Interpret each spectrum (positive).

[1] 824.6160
m/z 184.0732 (I=1000) [C5H15NO4P+]; m/z 86.0963 (I=288) [C5H12N+]; m/z 124.9997 (I=178) [C2H6O4P+]; m/z 60.0808 (I=45) [C3H10N+]; m/z 71.0729 (I=40); m/z 824.6177 (I=36) [C47H87NO8P+ (precursor)]
Result: The ion is C47H87NO8P+. Likely class: Glycerophospholipids. Retention time: 9.0 min.

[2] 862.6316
m/z 184.0732 (I=1000) [C5H15NO4P+]; m/z 86.0964 (I=627) [C5H12N+]; m/z 124.9997 (I=489) [C2H6O4P+]; m/z 60.0809 (I=147) [C3H10N+]; m/z 91.0692 (I=89); m/z 71.0728 (I=79); m/z 98.9841 (I=55) [H4O4P+]; m/z 845.1146 (I=41); m/z 164.1240 (I=40); m/z 56.0496 (I=34); m/z 67.0542 (I=33); m/z 97.9264 (I=32)
Result: phosphatidylcholine; PC 42:6; C50H88NO8P; [M+H]+. Retention time: 8.8 min.

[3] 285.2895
m/z 240.2316 (I=1000) [C15H30NO+ loss of C2H7N]; m/z 285.2895 (I=777) [C17H37N2O+ (precursor)]; m/z 57.0701 (I=170) [C4H9+]; m/z 71.0855 (I=90) [C5H11+]; m/z 109.1008 (I=75) [C8H13+]; m/z 86.0964 (I=69) [C5H12N+]; m/z 58.0653 (I=63) [C3H8N+]; m/z 240.2548 (I=61); m/z 85.1010 (I=59) [C6H13+]; m/z 95.0854 (I=57) [C7H11+]; m/z 262.8909 (I=49); m/z 183.1742 (I=49) [C12H23O+]; m/z 116.9724 (I=35); m/z 228.8939 (I=34); m/z 214.2281 (I=31); m/z 91.0614 (I=30)
Result: Level 3: C17H36N2O | [M+H]+ | N-[3-(Dimethylamino)propyl]dodecanamide or isomer | CCCCCCCCCCCC(=O)NCCCN(C)C Branching and double-bond position are not determined by this spectrum. Retention time: 6.0 min.

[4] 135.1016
m/z 59.0493 (I=1000) [C3H7O+ loss of C3H8O2]; m/z 55.9347 (I=430); m/z 73.0648 (I=213) [C4H9O+ loss of C2H6O2]; m/z 90.9477 (I=130); m/z 108.9581 (I=109); m/z 72.9373 (I=79); m/z 97.1360 (I=74); m/z 107.0606 (I=67)
Result: C6H15O3+; most likely C6H14O3 as [M+H]+. No structure assigned. Likely class: Organooxygen compounds. Retention time: 3.0 min.
Structure candidates for C6H14O3 [M+H]+, most likely first: Diglyme, COCCOCCOC: 0.30; poly(propylene glycol) macromolecule, CC(O)COC(C)CO: 0.04; something else: 0.66

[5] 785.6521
m/z 184.0732 (I=1000) [C5H15NO4P+]; m/z 86.0963 (I=451) [C5H12N+]; m/z 124.9998 (I=294) [C2H6O4P+]; m/z 60.0808 (I=94) [C3H10N+]; m/z 98.9844 (I=46) [H4O4P+]; m/z 297.9440 (I=41)
Result: sphingomyelin; SM 40:2;O2; C45H89N2O6P; [M+H]+. Retention time: 9.8 min.

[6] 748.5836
m/z 184.0731 (I=1000) [C5H15NO4P+]; m/z 86.0964 (I=634) [C5H12N+]; m/z 124.9996 (I=313) [C2H6O4P+]; m/z 60.0812 (I=117) [C3H10N+]; m/z 98.9843 (I=59) [H4O4P+]; m/z 214.7800 (I=54); m/z 502.8167 (I=53); m/z 71.0731 (I=51); m/z 543.6118 (I=48); m/z 245.8654 (I=45); m/z 220.9254 (I=45); m/z 186.1058 (I=44)
Result: Fragments are those of a phosphatidylcholine. Mass fits PC 33:0, C41H82NO8P, as [M+H]+. Retention time: 8.9 min.

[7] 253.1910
m/z 253.1904 (I=1000) [C14H25N2O2+ (precursor)]; m/z 123.1170 (I=701) [C9H15+]; m/z 180.1021 (I=551) [C10H14NO2+ loss of C4H11N]; m/z 81.0698 (I=235) [C6H9+]; m/z 152.1070 (I=80) [C9H14NO+]; m/z 54.9527 (I=57)
Result: C14H25N2O2+; most likely C14H24N2O2 as [M+H]+. No structure assigned. Retention time: 3.4 min.
Structure candidates for C14H24N2O2 [M+H]+, most likely first: CC1CC(=O)N(C2CC(C)(C)NC(C)(C)C2)C1=O: 0.34; 1-(2,2,6,6-tetramethylpiperidin-4-yl)piperidine-2,6-dione, CC1(C)CC(N2C(=O)CCCC2=O)CC(C)(C)N1: 0.15; something else: 0.51

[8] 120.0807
m/z 120.0807 (I=1000) [C8H10N+ (precursor)]; m/z 103.0542 (I=350) [C8H7+ loss of NH3]; m/z 93.0698 (I=75) [C7H9+ loss of HCN]; m/z 91.0540 (I=32) [C7H7+ benzyl/tropylium]; m/z 95.0496 (I=14); m/z 118.0645 (I=12); m/z 91.0671 (I=11)
Result: Neutral formula C8H11NO ([M+H-H2O]+); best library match Phenylethanolamine, SMILES NCC(O)c1ccccc1. Retention time: 1.5 min.

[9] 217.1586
m/z 111.0803 (I=1000) [C7H11O+]; m/z 217.1584 (I=918) [C15H21O+ (precursor)]; m/z 152.9384 (I=114); m/z 147.0806 (I=63) [C10H11O+ loss of C5H10]; m/z 119.0856 (I=59) [C9H11+ loss of C6H10O]; m/z 107.0855 (I=59) [C8H11+]; m/z 121.1009 (I=58) [C9H13+ loss of C6H8O]; m/z 93.9011 (I=58); m/z 97.0647 (I=53) [C6H9O+]; m/z 93.0700 (I=47) [C7H9+]; m/z 170.9491 (I=45); m/z 133.1006 (I=35)
Result: The ion is C15H21O+. Retention time: 7.0 min.

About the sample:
Organism or sample type: Mus musculus
Mass spectrometer: Q Exactive
Study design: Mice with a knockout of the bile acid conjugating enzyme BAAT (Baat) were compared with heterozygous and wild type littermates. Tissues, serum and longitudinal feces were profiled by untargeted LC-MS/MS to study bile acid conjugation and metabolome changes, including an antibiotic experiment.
Material: gallbladder
Extract: 70% methanol
Genotype: wild type
Data set: BAAT knockout mouse metabolome
